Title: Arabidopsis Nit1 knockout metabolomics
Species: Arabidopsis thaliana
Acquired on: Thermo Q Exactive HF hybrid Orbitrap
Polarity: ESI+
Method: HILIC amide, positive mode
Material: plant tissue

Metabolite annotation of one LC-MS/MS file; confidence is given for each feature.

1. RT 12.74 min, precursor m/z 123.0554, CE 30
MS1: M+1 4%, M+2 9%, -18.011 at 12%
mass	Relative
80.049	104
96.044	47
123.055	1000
Nicotinamide, NC(=O)c1cccnc1; C6H6N2O, [M+H]+. No standard was run. Class: Pyridines and derivatives.
Peaks:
- m/z 80.049 C5H6N+ (loss of HNCO)
- m/z 96.044 C5H6NO+ (loss of HCN)
- m/z 123.055 precursor
Chance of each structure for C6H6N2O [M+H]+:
- Nicotinamide, NC(=O)c1cccnc1: 93%
- Isonicotinamide, NC(=O)c1ccncc1: 4%
- other: 3%

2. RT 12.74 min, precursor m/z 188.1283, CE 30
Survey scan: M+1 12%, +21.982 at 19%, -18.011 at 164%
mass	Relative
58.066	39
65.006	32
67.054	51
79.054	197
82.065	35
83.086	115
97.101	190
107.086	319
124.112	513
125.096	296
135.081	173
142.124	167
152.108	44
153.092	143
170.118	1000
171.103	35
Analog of Azelaic acid (O=C(O)CCCCCCCC(=O)O); mass difference -0.9840, +HN -O. 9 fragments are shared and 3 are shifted. So [M+H]+ of C9H17NO3. Treat the relationship as a lead only.
Peaks:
- m/z 67.054 C5H7+ (loss of C4H11NO3)
- m/z 79.054 C6H7+ (loss of C3H11NO3)
- m/z 82.065 C5H8N+ (loss of C4H10O3)
- m/z 83.086 C6H11+ (loss of C3H7NO3)
- m/z 97.101 C7H13+ (loss of C2H5NO3)
- m/z 107.086 C8H11+ (loss of CH7NO3)
- m/z 124.112 C8H14N+ (loss of CH2O2 + H2O)
- m/z 125.096 C8H13O+ (loss of CH5NO2)
- m/z 135.081 C9H11O+ (loss of 2 H2O + NH3)
- m/z 142.124 C8H16NO+ (loss of CH2O2)
- m/z 152.108 C9H14NO+ (loss of 2 H2O)
- m/z 153.092 C9H13O2+ (loss of H2O + NH3)
- m/z 170.118 C9H16NO2+ (loss of H2O)
- m/z 171.103 C9H15O3+ (loss of NH3)

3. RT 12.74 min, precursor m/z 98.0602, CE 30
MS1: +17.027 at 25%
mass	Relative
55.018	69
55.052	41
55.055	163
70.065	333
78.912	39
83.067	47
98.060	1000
Ion formula C5H8NO+; adduct and structure open.
Peaks:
- m/z 55.018 C3H3O+ (loss of C2H5N)
- m/z 55.055 C4H7+ (loss of HNCO)
- m/z 70.065 C4H8N+ (loss of CO)
- m/z 98.060 precursor

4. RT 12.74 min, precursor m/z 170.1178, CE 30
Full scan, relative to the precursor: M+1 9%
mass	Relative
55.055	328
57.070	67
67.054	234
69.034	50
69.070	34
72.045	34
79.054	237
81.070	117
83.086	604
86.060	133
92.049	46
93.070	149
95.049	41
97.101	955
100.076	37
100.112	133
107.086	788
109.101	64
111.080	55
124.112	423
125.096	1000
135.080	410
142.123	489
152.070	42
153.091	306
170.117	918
Ion formula C9H16NO2+; adduct and structure open.
Peaks:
- m/z 55.055 C4H7+ (loss of C5H9NO2)
- m/z 57.070 C4H9+ (loss of C5H7NO2)
- m/z 67.054 C5H7+ (loss of C4H9NO2)
- m/z 69.034 C4H5O+ (loss of C5H11NO)
- m/z 79.054 C6H7+ (loss of C3H9NO2)
- m/z 81.070 C6H9+ (loss of C3H7NO2)
- m/z 83.086 C6H11+ (loss of C3H5NO2)
- m/z 86.060 C4H8NO+ (loss of C5H8O)
- m/z 92.049 C6H6N+ (loss of C3H10O2)
- m/z 93.070 C7H9+ (loss of C2H7NO2)
- m/z 95.049 C6H7O+ (loss of C3H9NO)
- m/z 97.101 C7H13+ (loss of C2H3NO2)
- m/z 100.112 C6H14N+ (loss of C3H2O2)
- m/z 107.086 C8H11+ (loss of CH5NO2)
- m/z 109.101 C8H13+ (loss of CH3NO2)
- m/z 111.080 C7H11O+ (loss of C2H5NO)
- m/z 124.112 C8H14N+ (loss of CH2O2)
- m/z 125.096 C8H13O+ (loss of CH3NO)
- m/z 135.080 C9H11O+ (loss of H2O + NH3)
- m/z 142.123 C8H16NO+ (loss of CO)
- m/z 153.091 C9H13O2+ (loss of NH3)
- m/z 170.117 precursor

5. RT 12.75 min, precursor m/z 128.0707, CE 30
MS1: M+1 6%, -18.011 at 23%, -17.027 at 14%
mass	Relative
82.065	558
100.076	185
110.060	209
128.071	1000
Ion formula C6H10NO2+; adduct and structure open.
Peaks:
- m/z 82.065 C5H8N+ (loss of CH2O2)
- m/z 100.076 C5H10NO+ (loss of CO)
- m/z 110.060 C6H8NO+ (loss of H2O)
- m/z 128.071 precursor

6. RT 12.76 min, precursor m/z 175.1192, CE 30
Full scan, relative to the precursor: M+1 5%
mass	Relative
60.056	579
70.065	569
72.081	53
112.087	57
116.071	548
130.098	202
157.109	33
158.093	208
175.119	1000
C6H14N4O2, seen as [M+H]+. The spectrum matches Arginine, NC(N)=NCCCC(N)C(=O)O (MSI level 2). No standard was run, so an isomer is possible.
Peaks:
- m/z 70.065 C4H8N+ (loss of C2H7N3O2)
- m/z 72.081 C4H10N+ (loss of C2H5N3O2)
- m/z 112.087 C5H10N3+ (loss of CH5NO2)
- m/z 116.071 C5H10NO2+ from *CCCC(N)C(=O)O
- m/z 130.098 C5H12N3O+ (loss of CH3NO)
- m/z 157.109 C6H13N4O+ (loss of H2O)
- m/z 158.093 C6H12N3O2+ (loss of NH3)
- m/z 175.119 precursor

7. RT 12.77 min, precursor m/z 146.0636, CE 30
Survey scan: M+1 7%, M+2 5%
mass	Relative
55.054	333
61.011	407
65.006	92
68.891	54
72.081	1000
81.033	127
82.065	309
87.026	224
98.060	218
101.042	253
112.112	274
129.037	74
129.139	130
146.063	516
Ion formula C6H12NOS+; adduct and structure open. Class: Sulfoxides.
Peaks:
- m/z 55.054 C4H7+ (loss of C2H5NOS)
- m/z 61.011 C2H5S+ (loss of C4H7NO)
- m/z 65.006 CH5OS+ (loss of C5H7N)
- m/z 72.081 C4H10N+ (loss of C2H2OS)
- m/z 81.033 C5H5O+ (loss of CH7NS)
- m/z 82.065 C5H8N+ (loss of CH4OS)
- m/z 87.026 C4H7S+ (loss of C2H5NO)
- m/z 98.060 C5H8NO+ (loss of CH4S)
- m/z 101.042 C5H9S+ (loss of CH3NO)
- m/z 129.037 C6H9OS+ (loss of NH3)
- m/z 146.063 precursor

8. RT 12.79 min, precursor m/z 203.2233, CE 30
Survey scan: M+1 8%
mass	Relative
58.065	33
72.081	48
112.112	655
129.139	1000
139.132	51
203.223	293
Putatively Spermine (C10H26N4, [M+H]+): NCCCNCCCCNCCCN. (Organonitrogen compounds).
Peaks:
- m/z 58.065 C3H8N+ (loss of C7H19N3)
- m/z 72.081 C4H10N+ (loss of C6H17N3)
- m/z 129.139 C7H17N2+ from *CCCCNCCCN
- m/z 203.223 precursor

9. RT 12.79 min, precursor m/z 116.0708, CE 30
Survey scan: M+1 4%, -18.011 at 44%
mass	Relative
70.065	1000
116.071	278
Ion formula C5H10NO2+; adduct and structure open. Class: Carboxylic acids and derivatives. Possibly formed in the source.
Peaks:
- m/z 70.065 C4H8N+ (loss of CH2O2)
- m/z 116.071 precursor

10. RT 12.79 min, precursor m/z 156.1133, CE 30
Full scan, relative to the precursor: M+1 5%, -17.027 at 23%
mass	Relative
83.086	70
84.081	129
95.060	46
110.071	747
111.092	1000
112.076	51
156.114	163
Ion formula C7H14N3O+; adduct and structure open. Class: Carboxylic acids and derivatives.
Peaks:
- m/z 83.086 C6H11+ (loss of CH3N3O)
- m/z 84.081 C5H10N+ (loss of C2H4N2O)
- m/z 95.060 C5H7N2+ (loss of C2H7NO)
- m/z 110.071 C5H8N3+ (loss of C2H6O)
- m/z 111.092 C6H11N2+ (loss of CH3NO)
- m/z 156.114 precursor

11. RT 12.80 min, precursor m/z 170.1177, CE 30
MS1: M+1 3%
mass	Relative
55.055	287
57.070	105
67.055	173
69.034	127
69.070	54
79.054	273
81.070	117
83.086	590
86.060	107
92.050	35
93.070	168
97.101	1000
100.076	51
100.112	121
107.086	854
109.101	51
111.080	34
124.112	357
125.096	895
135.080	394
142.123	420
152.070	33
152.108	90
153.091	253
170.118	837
Ion formula C9H16NO2+; adduct and structure open.
Peaks:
- m/z 55.055 C4H7+ (loss of C5H9NO2)
- m/z 57.070 C4H9+ (loss of C5H7NO2)
- m/z 67.055 C5H7+ (loss of C4H9NO2)
- m/z 69.034 C4H5O+ (loss of C5H11NO)
- m/z 69.070 C5H9+ (loss of C4H7NO2)
- m/z 79.054 C6H7+ (loss of C3H9NO2)
- m/z 81.070 C6H9+ (loss of C3H7NO2)
- m/z 83.086 C6H11+ (loss of C3H5NO2)
- m/z 86.060 C4H8NO+ (loss of C5H8O)
- m/z 93.070 C7H9+ (loss of C2H7NO2)
- m/z 97.101 C7H13+ (loss of C2H3NO2)
- m/z 100.076 C5H10NO+ (loss of C4H6O)
- m/z 100.112 C6H14N+ (loss of C3H2O2)
- m/z 107.086 C8H11+ (loss of CH5NO2)
- m/z 109.101 C8H13+ (loss of CH3NO2)
- m/z 124.112 C8H14N+ (loss of CH2O2)
- m/z 125.096 C8H13O+ (loss of CH3NO)
- m/z 135.080 C9H11O+ (loss of H2O + NH3)
- m/z 142.123 C8H16NO+ (loss of CO)
- m/z 152.108 C9H14NO+ (loss of H2O)
- m/z 153.091 C9H13O2+ (loss of NH3)
- m/z 170.118 precursor

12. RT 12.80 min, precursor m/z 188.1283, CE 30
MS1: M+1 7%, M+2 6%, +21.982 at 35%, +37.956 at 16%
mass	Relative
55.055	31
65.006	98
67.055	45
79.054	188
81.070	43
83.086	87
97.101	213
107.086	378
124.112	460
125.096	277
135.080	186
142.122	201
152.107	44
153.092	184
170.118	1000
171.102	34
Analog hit: Azelaic acid | O=C(O)CCCCCCCC(=O)O | [M+H]+ | delta -0.9840 | +HN -O. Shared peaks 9, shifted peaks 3. So [M+H]+ of C9H17NO3. The scaffold is a hypothesis.
Peaks:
- m/z 55.055 C4H7+ (loss of C5H11NO3)
- m/z 67.055 C5H7+ (loss of C4H11NO3)
- m/z 79.054 C6H7+ (loss of C3H11NO3)
- m/z 81.070 C6H9+ (loss of C3H9NO3)
- m/z 83.086 C6H11+ (loss of C3H7NO3)
- m/z 97.101 C7H13+ (loss of C2H5NO3)
- m/z 107.086 C8H11+ (loss of CH7NO3)
- m/z 124.112 C8H14N+ (loss of CH2O2 + H2O)
- m/z 125.096 C8H13O+ (loss of CH5NO2)
- m/z 135.080 C9H11O+ (loss of 2 H2O + NH3)
- m/z 142.122 C8H16NO+ (loss of CH2O2)
- m/z 152.107 C9H14NO+ (loss of 2 H2O)
- m/z 153.092 C9H13O2+ (loss of H2O + NH3)
- m/z 170.118 C9H16NO2+ (loss of H2O)
- m/z 171.102 C9H15O3+ (loss of NH3)

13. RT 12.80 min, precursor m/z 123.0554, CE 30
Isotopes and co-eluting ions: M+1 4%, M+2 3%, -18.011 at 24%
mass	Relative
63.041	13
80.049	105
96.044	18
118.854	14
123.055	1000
Ion C6H7N2O+, likely [M+H]+ of C6H6N2O; structure open.
Peaks:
- m/z 80.049 C5H6N+ (loss of HNCO)
- m/z 96.044 C5H6NO+ (loss of HCN)
- m/z 123.055 precursor
Chance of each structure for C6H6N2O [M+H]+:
- Nicotinamide, NC(=O)c1cccnc1: 48%
- Isonicotinamide, NC(=O)c1ccncc1: 30%
- other: 22%

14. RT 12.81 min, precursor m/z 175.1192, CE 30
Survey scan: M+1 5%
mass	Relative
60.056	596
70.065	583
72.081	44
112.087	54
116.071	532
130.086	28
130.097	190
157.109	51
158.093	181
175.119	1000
[M+H]+, C6H14N4O2, NC(N)=NCCCC(N)C(=O)O, Arginine [level 2].
Peaks:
- m/z 70.065 C4H8N+ (loss of C2H7N3O2)
- m/z 72.081 C4H10N+ (loss of C2H5N3O2)
- m/z 112.087 C5H10N3+ (loss of CH5NO2)
- m/z 116.071 C5H10NO2+ from *CCCC(N)C(=O)O
- m/z 130.097 C5H12N3O+ (loss of CH3NO)
- m/z 157.109 C6H13N4O+ (loss of H2O)
- m/z 158.093 C6H12N3O2+ (loss of NH3)
- m/z 175.119 precursor

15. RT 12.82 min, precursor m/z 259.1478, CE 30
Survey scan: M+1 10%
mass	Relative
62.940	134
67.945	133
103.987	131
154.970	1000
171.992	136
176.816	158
No annotation.

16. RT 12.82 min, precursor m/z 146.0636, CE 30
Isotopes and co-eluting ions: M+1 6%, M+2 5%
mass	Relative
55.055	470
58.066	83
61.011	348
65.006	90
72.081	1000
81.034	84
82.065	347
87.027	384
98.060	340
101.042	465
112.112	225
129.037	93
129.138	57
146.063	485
Ion formula C6H12NOS+; adduct and structure open.
Peaks:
- m/z 55.055 C4H7+ (loss of C2H5NOS)
- m/z 58.066 C3H8N+ (loss of C3H4OS)
- m/z 61.011 C2H5S+ (loss of C4H7NO)
- m/z 65.006 CH5OS+ (loss of C5H7N)
- m/z 72.081 C4H10N+ (loss of C2H2OS)
- m/z 81.034 C5H5O+ (loss of CH7NS)
- m/z 82.065 C5H8N+ (loss of CH4OS)
- m/z 87.027 C4H7S+ (loss of C2H5NO)
- m/z 98.060 C5H8NO+ (loss of CH4S)
- m/z 101.042 C5H9S+ (loss of CH3NO)
- m/z 129.037 C6H9OS+ (loss of NH3)
- m/z 146.063 precursor

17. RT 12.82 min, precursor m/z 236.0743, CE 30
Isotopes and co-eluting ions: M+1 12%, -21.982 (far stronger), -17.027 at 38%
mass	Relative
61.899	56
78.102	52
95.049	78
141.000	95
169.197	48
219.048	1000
Diphenylsulfone, O=S(=O)(c1ccccc1)c1ccccc1; C12H10O2S, [M+NH4]+. No standard was run. Class: Benzene and substituted derivatives.
Peaks:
- m/z 95.049 C6H7O+ (loss of C6H7NOS)
- m/z 141.000 C6H5O2S+ from *S(=O)(=O)c1ccccc1
- m/z 219.048 C12H11O2S+ (loss of NH3)
Chance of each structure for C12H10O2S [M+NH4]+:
- Diphenylsulfone, O=S(=O)(c1ccccc1)c1ccccc1: 95%
- other: 5%

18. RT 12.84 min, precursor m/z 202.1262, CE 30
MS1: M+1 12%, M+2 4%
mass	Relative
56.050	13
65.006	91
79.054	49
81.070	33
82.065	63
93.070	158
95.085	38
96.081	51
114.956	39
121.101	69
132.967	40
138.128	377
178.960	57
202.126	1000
Level 3: C10H19NOS | [M+H]+ | 9-methanesulfinylnonanenitrile or isomer | C(CCCCCCCC#N)S(C)=O. Class: Organosulfur compounds > Sulfoxides.
Peaks:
- m/z 79.054 C6H7+ (loss of C4H13NOS)
- m/z 81.070 C6H9+ (loss of C4H11NOS)
- m/z 82.065 C5H8N+ (loss of C5H12OS)
- m/z 93.070 C7H9+ (loss of C3H11NOS)
- m/z 95.085 C7H11+ (loss of C3H9NOS)
- m/z 96.081 C6H10N+ (loss of C4H10OS)
- m/z 121.101 C9H13+ (loss of CH7NOS)
- m/z 138.128 C9H16N+ (loss of CH4OS)
- m/z 202.126 precursor
